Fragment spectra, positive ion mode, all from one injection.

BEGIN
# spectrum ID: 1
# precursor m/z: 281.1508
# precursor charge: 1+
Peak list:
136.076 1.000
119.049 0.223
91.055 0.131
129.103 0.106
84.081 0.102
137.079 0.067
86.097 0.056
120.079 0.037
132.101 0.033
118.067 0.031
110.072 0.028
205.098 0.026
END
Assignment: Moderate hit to Tyrosyl-Valine, CC(C)C(NC(=O)C(N)Cc1ccc(O)cc1)C(=O)O; C14H20N2O4 as [M+H]+. The formula is firmer than the structure. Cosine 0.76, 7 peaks. Elutes at 42 s.
Fragment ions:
84.081 = C5H10N+
86.097 = C5H12N+
91.055 = C7H7+
119.049 = C8H7O+

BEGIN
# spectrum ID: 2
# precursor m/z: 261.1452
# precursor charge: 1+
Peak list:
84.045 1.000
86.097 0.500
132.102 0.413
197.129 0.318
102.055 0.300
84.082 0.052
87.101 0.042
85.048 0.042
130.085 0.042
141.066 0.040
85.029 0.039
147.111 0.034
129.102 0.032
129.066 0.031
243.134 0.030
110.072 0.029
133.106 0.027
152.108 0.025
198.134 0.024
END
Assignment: Ion C11H21N2O5+, likely [M+H]+ of C11H20N2O5; structure open. Confidence 1.00. Elutes at 43 s.
Structure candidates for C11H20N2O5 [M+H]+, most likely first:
0.50 Glu-Leu, CC(C)CC(NC(=O)C(N)CCC(=O)O)C(=O)O
0.04 glutamylisoleucine, CCC(C)C(NC(=O)C(N)CCC(=O)O)C(=O)O
0.46 not listed
Fragment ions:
84.045 = C4H6NO+
86.097 = C5H12N+
102.055 = C4H8NO2+
130.085 = C6H12NO2+
132.102 = C6H14NO2+
197.129 = C10H17N2O2+ (loss of CH2O2 + H2O)

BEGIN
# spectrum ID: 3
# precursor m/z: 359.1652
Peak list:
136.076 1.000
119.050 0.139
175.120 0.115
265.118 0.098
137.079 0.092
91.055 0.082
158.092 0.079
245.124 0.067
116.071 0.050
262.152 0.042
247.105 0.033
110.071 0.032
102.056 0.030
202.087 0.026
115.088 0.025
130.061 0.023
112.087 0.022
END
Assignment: Unknown. Elutes at 47 s.

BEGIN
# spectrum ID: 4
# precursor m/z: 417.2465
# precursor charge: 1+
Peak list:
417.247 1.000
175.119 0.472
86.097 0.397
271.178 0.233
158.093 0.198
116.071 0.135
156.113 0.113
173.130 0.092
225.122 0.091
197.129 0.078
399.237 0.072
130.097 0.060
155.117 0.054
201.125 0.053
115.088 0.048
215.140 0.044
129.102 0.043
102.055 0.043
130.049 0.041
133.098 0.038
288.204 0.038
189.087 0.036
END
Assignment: Ion C17H33N6O6+, likely [M+H]+ of C17H32N6O6; structure open. Confidence 0.93. Elutes at 52 s.
Fragment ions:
86.097 = C5H12N+
102.055 = C4H8NO2+
116.071 = C5H10NO2+
130.049 = C5H8NO3+
130.097 = C5H12N3O+
155.117 = C8H15N2O+
156.113 = C7H14N3O+
175.119 = C6H15N4O2+
197.129 = C10H17N2O2+
201.125 = C12H15N3+•
288.204 = C12H26N5O3+
399.237 = C17H31N6O5+ (loss of H2O)
417.247 = precursor

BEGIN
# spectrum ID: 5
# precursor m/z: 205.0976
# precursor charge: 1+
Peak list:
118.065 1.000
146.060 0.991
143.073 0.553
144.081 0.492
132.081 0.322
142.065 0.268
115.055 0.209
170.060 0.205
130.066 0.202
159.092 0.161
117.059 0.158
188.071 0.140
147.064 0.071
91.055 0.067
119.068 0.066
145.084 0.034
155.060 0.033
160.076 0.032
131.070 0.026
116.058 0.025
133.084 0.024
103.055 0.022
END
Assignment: C11H12N2O2, seen as [M+H]+. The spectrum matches Tryptophan, NC(Cc1c[nH]c2ccccc12)C(=O)O (MSI level 2). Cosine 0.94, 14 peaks. Elutes at 56 s.
Fragment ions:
91.055 = C7H7+
115.055 = C9H7+ (loss of C2H6N2O2)
118.065 = C8H8N+ (loss of C3H5NO2)
130.066 = C9H8N+ indolylmethyl (quinolinium)
132.081 = C9H10N+ (loss of C2H3NO2)
142.065 = C10H8N+ (loss of CH5NO2)
143.073 = C10H9N+•
144.081 = C10H10N+ (loss of CH3NO2)
146.060 = C9H8NO+ (loss of C2H5NO)
159.092 = C10H11N2+ tryptophan immonium
170.060 = C11H8NO+ (loss of H2O + NH3)
188.071 = C11H10NO2+ (loss of NH3)

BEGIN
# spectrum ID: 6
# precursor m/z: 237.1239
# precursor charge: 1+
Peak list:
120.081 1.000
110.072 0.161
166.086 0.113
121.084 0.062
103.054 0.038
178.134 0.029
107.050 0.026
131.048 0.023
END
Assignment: Ion C12H17N2O3+, likely [M+H]+ of C12H16N2O3; structure open. Confidence 0.98. Elutes at 59 s.
Structure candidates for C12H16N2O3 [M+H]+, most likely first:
0.30 Ala-phe, CC(N)C(=O)NC(Cc1ccccc1)C(=O)O
0.06 beta-Ala-Phe, NCCC(=O)NC(Cc1ccccc1)C(=O)O
0.64 not listed
Fragment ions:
166.086 = C9H12NO2+ (loss of C3H5NO)

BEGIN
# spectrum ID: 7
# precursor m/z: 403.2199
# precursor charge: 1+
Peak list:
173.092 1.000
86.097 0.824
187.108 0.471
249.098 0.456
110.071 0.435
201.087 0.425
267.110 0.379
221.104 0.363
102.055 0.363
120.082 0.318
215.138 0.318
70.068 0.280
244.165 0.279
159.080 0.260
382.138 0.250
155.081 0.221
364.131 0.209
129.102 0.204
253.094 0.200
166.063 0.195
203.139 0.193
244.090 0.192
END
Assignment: Ion C17H31N4O7+, likely [M+H]+ of C17H30N4O7; structure open. Likely class: Polypeptides. Confidence 0.93. Elutes at 65 s.
Fragment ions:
86.097 = C5H12N+
102.055 = C4H8NO2+
110.071 = C5H8N3+
155.081 = C7H11N2O2+
159.080 = C11H11O+
166.063 = C9H10O3+•
173.092 = C7H13N2O3+
187.108 = C8H15N2O3+
201.087 = C8H13N2O4+
203.139 = C9H19N2O3+
215.138 = C10H19N2O3+
244.165 = C11H22N3O3+
249.098 = C10H17O7+
253.094 = C12H15NO5+•
267.110 = C13H17NO5+•

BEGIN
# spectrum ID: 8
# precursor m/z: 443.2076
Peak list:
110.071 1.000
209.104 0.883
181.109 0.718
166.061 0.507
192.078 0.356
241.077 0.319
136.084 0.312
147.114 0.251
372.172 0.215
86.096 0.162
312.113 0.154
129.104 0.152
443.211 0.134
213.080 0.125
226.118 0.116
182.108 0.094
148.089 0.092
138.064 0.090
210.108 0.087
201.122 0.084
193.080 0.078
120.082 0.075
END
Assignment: No confident match or formula. Elutes at 66 s.

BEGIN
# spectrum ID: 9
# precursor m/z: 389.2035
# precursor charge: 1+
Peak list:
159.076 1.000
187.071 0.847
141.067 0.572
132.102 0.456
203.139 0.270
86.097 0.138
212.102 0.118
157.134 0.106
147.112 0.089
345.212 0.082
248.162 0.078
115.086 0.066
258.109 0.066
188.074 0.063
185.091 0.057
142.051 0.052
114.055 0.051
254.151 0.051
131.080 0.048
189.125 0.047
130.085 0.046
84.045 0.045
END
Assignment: Ion C16H29N4O7+, likely [M+H]+ of C16H28N4O7; structure open. Confidence 0.98. Elutes at 80 s.
Fragment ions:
84.045 = C4H6NO+
86.097 = C5H12N+
114.055 = C5H8NO2+
115.086 = C5H11N2O+
131.080 = C5H11N2O2+
132.102 = C6H14NO2+
141.067 = C6H9N2O2+
157.134 = C8H17N2O+
159.076 = C6H11N2O3+
185.091 = C8H13N2O3+
187.071 = C7H11N2O4+
203.139 = C9H19N2O3+
212.102 = C9H14N3O3+
254.151 = C12H20N3O3+
345.212 = C15H29N4O5+ (loss of CO2)

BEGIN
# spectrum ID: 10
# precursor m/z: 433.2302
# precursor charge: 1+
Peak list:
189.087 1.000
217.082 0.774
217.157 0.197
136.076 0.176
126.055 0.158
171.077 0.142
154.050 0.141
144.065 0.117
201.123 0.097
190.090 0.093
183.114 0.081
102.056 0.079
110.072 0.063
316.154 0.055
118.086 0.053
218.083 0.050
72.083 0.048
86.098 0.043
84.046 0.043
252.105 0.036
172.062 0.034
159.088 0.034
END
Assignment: Ion C18H33N4O8+, likely [M+H]+ of C18H32N4O8; structure open. Confidence 0.94. Elutes at 82 s.
Structure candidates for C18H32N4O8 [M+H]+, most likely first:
0.18 CC(C)C(NC(=O)C(NC(=O)C(CCC(=O)O)NC(=O)C(N)CO)C(C)C)C(=O)O (in silico)
0.82 not listed
Fragment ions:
102.056 = C4H8NO2+
118.086 = C5H12NO2+
126.055 = C6H8NO2+
144.065 = C6H10NO3+
154.050 = C7H8NO3+
171.077 = C7H11N2O3+
183.114 = C9H15N2O2+
189.087 = C7H13N2O4+
201.123 = C9H17N2O3+
217.082 = C8H13N2O5+

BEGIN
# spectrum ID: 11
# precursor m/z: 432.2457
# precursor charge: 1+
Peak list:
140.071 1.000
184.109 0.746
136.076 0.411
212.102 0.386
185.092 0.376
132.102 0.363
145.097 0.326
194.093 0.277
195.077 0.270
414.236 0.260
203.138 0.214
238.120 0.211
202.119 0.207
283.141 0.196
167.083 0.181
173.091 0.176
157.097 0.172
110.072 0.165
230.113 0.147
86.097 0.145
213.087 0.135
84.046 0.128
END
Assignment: Ion C18H34N5O7+, likely [M+H]+ of C18H33N5O7; structure open. Confidence 0.94. Elutes at 87 s.
Structure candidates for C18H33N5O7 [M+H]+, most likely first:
0.09 CC(C)CC(NC(=O)C(C)NC(=O)C(NC(=O)C(N)CCC(N)=O)C(C)O)C(=O)O (in silico)
0.05 CCC(C)C(NC(=O)C(C)NC(=O)C(NC(=O)C(N)CCC(N)=O)C(C)O)C(=O)O (in silico)
0.86 not listed
Fragment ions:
86.097 = C5H12N+
132.102 = C6H14NO2+
140.071 = C7H10NO2+
145.097 = C6H13N2O2+
157.097 = C7H13N2O2+
173.091 = C7H13N2O3+
185.092 = C8H13N2O3+
195.077 = C9H11N2O3+
203.138 = C9H19N2O3+
212.102 = C9H14N3O3+
213.087 = C9H13N2O4+
230.113 = C9H16N3O4+
283.141 = C12H19N4O4+
414.236 = C18H32N5O6+ (loss of H2O)

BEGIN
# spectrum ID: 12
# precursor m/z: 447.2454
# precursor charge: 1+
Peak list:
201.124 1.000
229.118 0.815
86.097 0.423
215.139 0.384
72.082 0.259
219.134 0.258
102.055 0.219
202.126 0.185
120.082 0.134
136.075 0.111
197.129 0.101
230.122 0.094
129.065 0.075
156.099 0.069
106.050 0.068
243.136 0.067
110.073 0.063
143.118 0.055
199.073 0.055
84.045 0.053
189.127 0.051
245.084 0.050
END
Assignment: Ion C19H35N4O8+, likely [M+H]+ of C19H34N4O8; structure open. Confidence 0.96. Elutes at 94 s.
Structure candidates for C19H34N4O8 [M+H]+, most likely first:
0.12 CC(C)CC(NC(=O)C(CCC(=O)O)NC(=O)C(N)C(C)C)C(=O)NC(CO)C(=O)O (in silico)
0.05 CCC(C)C(NC(=O)C(CCC(=O)O)NC(=O)C(N)C(C)C)C(=O)NC(CO)C(=O)O (in silico)
0.83 not listed
Fragment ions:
72.082 = C4H10N+
84.045 = C4H6NO+
86.097 = C5H12N+
102.055 = C4H8NO2+
106.050 = C3H8NO3+
129.065 = C5H9N2O2+
143.118 = C7H15N2O+
189.127 = C13H17O+
197.129 = C10H17N2O2+
201.124 = C9H17N2O3+
215.139 = C10H19N2O3+
219.134 = C9H19N2O4+
229.118 = C10H17N2O4+

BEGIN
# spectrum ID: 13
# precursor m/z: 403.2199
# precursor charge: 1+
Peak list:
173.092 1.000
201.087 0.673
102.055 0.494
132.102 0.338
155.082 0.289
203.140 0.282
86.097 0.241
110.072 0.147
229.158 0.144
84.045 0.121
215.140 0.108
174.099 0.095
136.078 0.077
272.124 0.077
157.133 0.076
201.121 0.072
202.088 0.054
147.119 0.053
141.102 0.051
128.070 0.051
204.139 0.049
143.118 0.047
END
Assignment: Ion C17H31N4O7+, likely [M+H]+ of C17H30N4O7; structure open. Confidence 0.98. Elutes at 95 s.
Fragment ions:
84.045 = C4H6NO+
86.097 = C5H12N+
102.055 = C4H8NO2+
110.072 = C5H8N3+
128.070 = C6H10NO2+
132.102 = C6H14NO2+
141.102 = C7H13N2O+
143.118 = C7H15N2O+
155.082 = C7H11N2O2+
157.133 = C8H17N2O+
173.092 = C7H13N2O3+
201.087 = C8H13N2O4+
203.140 = C9H19N2O3+
204.139 = C13H18NO+
215.140 = C10H19N2O3+
272.124 = C11H18N3O5+

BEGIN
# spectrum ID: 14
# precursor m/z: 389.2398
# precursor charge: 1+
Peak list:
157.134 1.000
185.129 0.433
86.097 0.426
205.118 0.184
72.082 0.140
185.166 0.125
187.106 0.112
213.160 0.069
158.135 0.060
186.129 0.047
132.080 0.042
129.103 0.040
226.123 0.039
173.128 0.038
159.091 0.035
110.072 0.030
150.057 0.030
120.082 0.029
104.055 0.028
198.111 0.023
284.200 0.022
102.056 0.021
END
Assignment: Ion C17H33N4O6+, likely [M+H]+ of C17H32N4O6; structure open. Confidence 0.98. Elutes at 100 s.
Fragment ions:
86.097 = C5H12N+
132.080 = C9H10N+
157.134 = C8H17N2O+
185.129 = C9H17N2O2+
186.129 = C13H16N+
187.106 = C8H15N2O3+
205.118 = C8H17N2O4+
213.160 = C11H21N2O2+

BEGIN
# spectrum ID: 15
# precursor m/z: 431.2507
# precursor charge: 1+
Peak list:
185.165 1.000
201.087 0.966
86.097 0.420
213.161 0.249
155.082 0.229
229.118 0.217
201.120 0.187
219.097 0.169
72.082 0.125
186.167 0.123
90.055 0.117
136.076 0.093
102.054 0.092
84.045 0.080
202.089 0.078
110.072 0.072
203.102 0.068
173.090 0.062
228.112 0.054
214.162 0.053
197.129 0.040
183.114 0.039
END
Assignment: Ion C19H35N4O7+, likely [M+H]+ of C19H34N4O7; structure open. Confidence 0.99. Elutes at 100 s.
Structure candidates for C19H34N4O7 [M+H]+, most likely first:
0.11 CC(C)CC(N)C(=O)NC(C(=O)NC(CCC(=O)O)C(=O)NC(C)C(=O)O)C(C)C (in silico)
0.06 CCC(C)C(N)C(=O)NC(C(=O)NC(CCC(=O)O)C(=O)NC(C)C(=O)O)C(C)C (in silico)
0.83 not listed
Fragment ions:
84.045 = C4H6NO+
86.097 = C5H12N+
90.055 = C3H8NO2+
102.054 = C4H8NO2+
110.072 = C5H8N3+
155.082 = C7H11N2O2+
185.165 = C10H21N2O+
201.087 = C8H13N2O4+
203.102 = C8H15N2O4+
213.161 = C11H21N2O2+
219.097 = C8H15N2O5+
228.112 = C13H14N3O+
229.118 = C10H17N2O4+

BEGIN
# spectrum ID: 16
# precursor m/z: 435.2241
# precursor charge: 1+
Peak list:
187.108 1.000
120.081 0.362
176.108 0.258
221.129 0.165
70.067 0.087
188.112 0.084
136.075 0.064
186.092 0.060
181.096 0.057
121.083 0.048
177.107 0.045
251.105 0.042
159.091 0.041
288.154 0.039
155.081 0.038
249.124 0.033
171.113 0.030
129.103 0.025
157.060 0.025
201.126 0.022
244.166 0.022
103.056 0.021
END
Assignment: Ion C21H31N4O6+, likely [M+H]+ of C21H30N4O6; structure open. Likely class: Polypeptides. Confidence 0.97. Elutes at 105 s.
Structure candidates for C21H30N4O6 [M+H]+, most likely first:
0.21 CC(NC(=O)C1CCCN1C(=O)C(NC(=O)C(N)Cc1ccccc1)C(C)O)C(=O)O (in silico)
0.79 not listed
Fragment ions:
159.091 = C10H11N2+
176.108 = C11H14NO+
181.096 = C9H13N2O2+
186.092 = C12H12NO+
187.108 = C8H15N2O3+
221.129 = C12H17N2O2+

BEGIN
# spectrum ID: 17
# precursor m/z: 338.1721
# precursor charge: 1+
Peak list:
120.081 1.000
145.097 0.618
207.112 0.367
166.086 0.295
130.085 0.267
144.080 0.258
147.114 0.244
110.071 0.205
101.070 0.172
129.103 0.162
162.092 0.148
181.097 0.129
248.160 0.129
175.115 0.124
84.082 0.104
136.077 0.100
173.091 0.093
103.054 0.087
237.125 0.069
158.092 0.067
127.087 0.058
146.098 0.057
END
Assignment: Ion C16H24N3O5+, likely [M+H]+ of C16H23N3O5; structure open. Confidence 0.99. Elutes at 110 s.
Fragment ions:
101.070 = C4H9N2O+
103.054 = C8H7+
110.071 = C5H8N3+
127.087 = C6H11N2O+
130.085 = C6H12NO2+
144.080 = C10H10N+
145.097 = C6H13N2O2+
158.092 = C6H12N3O2+
162.092 = C10H12NO+
166.086 = C9H12NO2+
173.091 = C7H13N2O3+
181.097 = C9H13N2O2+
207.112 = C11H15N2O2+

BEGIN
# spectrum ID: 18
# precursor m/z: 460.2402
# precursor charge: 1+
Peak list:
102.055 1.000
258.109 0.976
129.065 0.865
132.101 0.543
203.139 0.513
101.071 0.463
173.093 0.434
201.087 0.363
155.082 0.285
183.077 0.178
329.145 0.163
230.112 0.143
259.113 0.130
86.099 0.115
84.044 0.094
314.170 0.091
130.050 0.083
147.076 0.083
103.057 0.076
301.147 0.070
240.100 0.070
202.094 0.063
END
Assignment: Ion C19H34N5O8+, likely [M+H]+ of C19H33N5O8; structure open. Confidence 0.98. Elutes at 115 s.
Fragment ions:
84.044 = C4H6NO+
101.071 = C4H9N2O+
102.055 = C4H8NO2+
129.065 = C5H9N2O2+
130.050 = C5H8NO3+
132.101 = C6H14NO2+
147.076 = C5H11N2O3+
155.082 = C7H11N2O2+
173.093 = C7H13N2O3+
183.077 = C8H11N2O3+
201.087 = C8H13N2O4+
202.094 = C6H12N5O3+
203.139 = C9H19N2O3+
230.112 = C9H16N3O4+
258.109 = C10H16N3O5+
314.170 = C14H24N3O5+
329.145 = C13H21N4O6+

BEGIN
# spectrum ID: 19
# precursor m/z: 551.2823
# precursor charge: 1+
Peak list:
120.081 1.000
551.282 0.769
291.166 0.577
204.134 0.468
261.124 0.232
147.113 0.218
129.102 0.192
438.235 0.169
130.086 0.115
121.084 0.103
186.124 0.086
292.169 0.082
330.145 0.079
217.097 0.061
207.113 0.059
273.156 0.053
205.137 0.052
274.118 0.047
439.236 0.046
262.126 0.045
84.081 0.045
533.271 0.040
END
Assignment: Ion C25H39N6O8+, likely [M+H]+ of C25H38N6O8; structure open. Confidence 0.98. Elutes at 129 s.
Structure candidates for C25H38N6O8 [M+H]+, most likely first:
0.23 CC(=O)NC(C)C(=O)NC(Cc1ccccc1)C(=O)NC(CO)C(=O)NCC(=O)NC(CCCCN)C(=O)O (in silico)
0.77 not listed
Fragment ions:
84.081 = C5H10N+
130.086 = C6H12NO2+
186.124 = C8H16N3O2+
204.134 = C8H18N3O3+
207.113 = C11H15N2O2+
217.097 = C12H13N2O2+
261.124 = C14H17N2O3+
273.156 = C11H21N4O4+
274.118 = C14H16N3O3+
291.166 = C11H23N4O5+
330.145 = C17H20N3O4+
438.235 = C20H32N5O6+
551.282 = precursor

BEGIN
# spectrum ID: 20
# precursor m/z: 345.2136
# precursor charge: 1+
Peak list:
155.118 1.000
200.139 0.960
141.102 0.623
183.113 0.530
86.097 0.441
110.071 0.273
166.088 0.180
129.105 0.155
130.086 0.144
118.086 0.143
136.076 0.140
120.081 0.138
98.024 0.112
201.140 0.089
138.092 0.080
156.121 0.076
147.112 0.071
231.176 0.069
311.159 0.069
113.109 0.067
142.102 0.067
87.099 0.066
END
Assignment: Ion C15H29N4O5+, likely [M+H]+ of C15H28N4O5; structure open. Confidence 0.99. Elutes at 131 s.
Structure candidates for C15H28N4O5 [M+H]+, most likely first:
0.15 Asn-Leu-Val, CC(C)CC(NC(=O)C(N)CC(N)=O)C(=O)NC(C(=O)O)C(C)C
0.11 Asn-Ile-Val, CCC(C)C(NC(=O)C(N)CC(N)=O)C(=O)NC(C(=O)O)C(C)C
0.74 not listed
Fragment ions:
86.097 = C5H12N+
98.024 = C4H4NO2+
110.071 = C5H8N3+
118.086 = C5H12NO2+
130.086 = C6H12NO2+
138.092 = C8H12NO+
141.102 = C7H13N2O+
155.118 = C8H15N2O+
183.113 = C9H15N2O2+
200.139 = C9H18N3O2+

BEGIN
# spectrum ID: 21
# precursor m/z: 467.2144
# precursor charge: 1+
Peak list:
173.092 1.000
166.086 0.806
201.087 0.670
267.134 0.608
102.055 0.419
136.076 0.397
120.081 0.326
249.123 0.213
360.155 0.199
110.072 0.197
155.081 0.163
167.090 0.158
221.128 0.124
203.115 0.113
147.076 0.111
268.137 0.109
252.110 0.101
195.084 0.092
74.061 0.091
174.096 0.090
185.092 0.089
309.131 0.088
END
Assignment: Ion C21H31N4O8+, likely [M+H]+ of C21H30N4O8; structure open. Likely class: Polypeptides. Confidence 0.99. Elutes at 136 s.
Structure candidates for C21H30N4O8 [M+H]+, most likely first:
0.22 CC(N)C(=O)NC(CCC(=O)O)C(=O)NC(C(=O)NC(Cc1ccccc1)C(=O)O)C(C)O
0.78 not listed
Fragment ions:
102.055 = C4H8NO2+
110.072 = C5H8N3+
147.076 = C5H11N2O3+
155.081 = C7H11N2O2+
166.086 = C9H12NO2+
173.092 = C7H13N2O3+
185.092 = C8H13N2O3+
201.087 = C8H13N2O4+
221.128 = C12H17N2O2+
249.123 = C13H17N2O3+
252.110 = C12H16N2O4+•
267.134 = C13H19N2O4+
360.155 = C18H22N3O5+

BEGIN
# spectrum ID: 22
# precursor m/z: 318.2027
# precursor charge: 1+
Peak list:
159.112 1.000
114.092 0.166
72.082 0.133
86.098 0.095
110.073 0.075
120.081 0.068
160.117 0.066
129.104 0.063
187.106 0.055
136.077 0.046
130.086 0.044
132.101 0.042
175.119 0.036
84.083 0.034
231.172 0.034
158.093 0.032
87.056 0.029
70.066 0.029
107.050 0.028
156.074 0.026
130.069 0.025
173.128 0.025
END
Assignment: Ion C14H28N3O5+, likely [M+H]+ of C14H27N3O5; structure open. Likely class: Carboxylic acids and derivatives. Confidence 0.98. Elutes at 138 s.
Structure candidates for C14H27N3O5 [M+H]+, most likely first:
0.14 Ser-Val-Leu, CC(C)CC(NC(=O)C(NC(=O)C(N)CO)C(C)C)C(=O)O
0.07 Ser-Val-Ile, CCC(C)C(NC(=O)C(NC(=O)C(N)CO)C(C)C)C(=O)O
0.79 not listed
Fragment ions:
72.082 = C4H10N+
114.092 = C6H12NO+
130.086 = C6H12NO2+
132.101 = C6H14NO2+
159.112 = C7H15N2O2+
187.106 = C8H15N2O3+

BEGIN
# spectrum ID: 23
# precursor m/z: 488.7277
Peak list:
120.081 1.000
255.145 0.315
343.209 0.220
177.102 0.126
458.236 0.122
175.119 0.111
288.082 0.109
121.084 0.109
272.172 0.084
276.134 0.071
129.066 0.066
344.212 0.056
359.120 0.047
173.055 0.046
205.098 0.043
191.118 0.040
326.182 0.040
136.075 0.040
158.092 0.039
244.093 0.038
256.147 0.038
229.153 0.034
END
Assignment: Unassigned. Elutes at 152 s.

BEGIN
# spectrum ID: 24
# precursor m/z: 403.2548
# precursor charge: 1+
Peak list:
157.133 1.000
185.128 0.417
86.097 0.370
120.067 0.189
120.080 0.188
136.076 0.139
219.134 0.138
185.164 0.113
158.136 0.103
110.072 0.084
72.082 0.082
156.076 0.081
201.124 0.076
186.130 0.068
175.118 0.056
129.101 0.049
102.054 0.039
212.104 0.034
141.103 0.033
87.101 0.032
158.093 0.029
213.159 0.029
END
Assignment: Ion C18H35N4O6+, likely [M+H]+ of C18H34N4O6; structure open. Confidence 0.94. Elutes at 167 s.
Fragment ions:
86.097 = C5H12N+
110.072 = C5H8N3+
156.076 = C6H10N3O2+
157.133 = C8H17N2O+
175.118 = C6H15N4O2+
185.128 = C9H17N2O2+
185.164 = C10H21N2O+
201.124 = C9H17N2O3+
219.134 = C9H19N2O4+

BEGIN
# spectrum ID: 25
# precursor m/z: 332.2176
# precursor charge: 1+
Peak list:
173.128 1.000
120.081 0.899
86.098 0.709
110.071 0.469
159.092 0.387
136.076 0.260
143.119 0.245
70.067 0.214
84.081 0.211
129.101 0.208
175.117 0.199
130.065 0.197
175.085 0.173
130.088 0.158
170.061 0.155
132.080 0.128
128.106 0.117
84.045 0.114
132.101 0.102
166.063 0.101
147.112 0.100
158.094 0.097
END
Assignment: Ion C15H30N3O5+, likely [M+H]+ of C15H29N3O5; structure open. Confidence 0.93. Elutes at 187 s.
Structure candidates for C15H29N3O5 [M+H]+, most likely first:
0.08 Ser-Leu-Leu, CC(C)CC(NC(=O)C(CC(C)C)NC(=O)C(N)CO)C(=O)O
0.05 Ser-Leu-Ile, CCC(C)C(NC(=O)C(CC(C)C)NC(=O)C(N)CO)C(=O)O
0.05 Ser-Ile-Ile, CCC(C)C(NC(=O)C(NC(=O)C(N)CO)C(C)CC)C(=O)O
0.04 Ser-Ile-Leu, CCC(C)C(NC(=O)C(N)CO)C(=O)NC(CC(C)C)C(=O)O
0.78 not listed
Fragment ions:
84.045 = C4H6NO+
84.081 = C5H10N+
110.071 = C5H8N3+
128.106 = C7H14NO+
130.065 = C9H8N+
132.080 = C9H10N+
132.101 = C6H14NO2+
143.119 = C7H15N2O+
159.092 = C10H11N2+
166.063 = C9H10O3+•
173.128 = C8H17N2O2+
175.085 = C10H11N2O+

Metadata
Organism: Mus musculus
MS platform: impact
Sample: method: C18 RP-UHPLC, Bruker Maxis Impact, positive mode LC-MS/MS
Tags: GNPS, Metabolomics, mus musculus
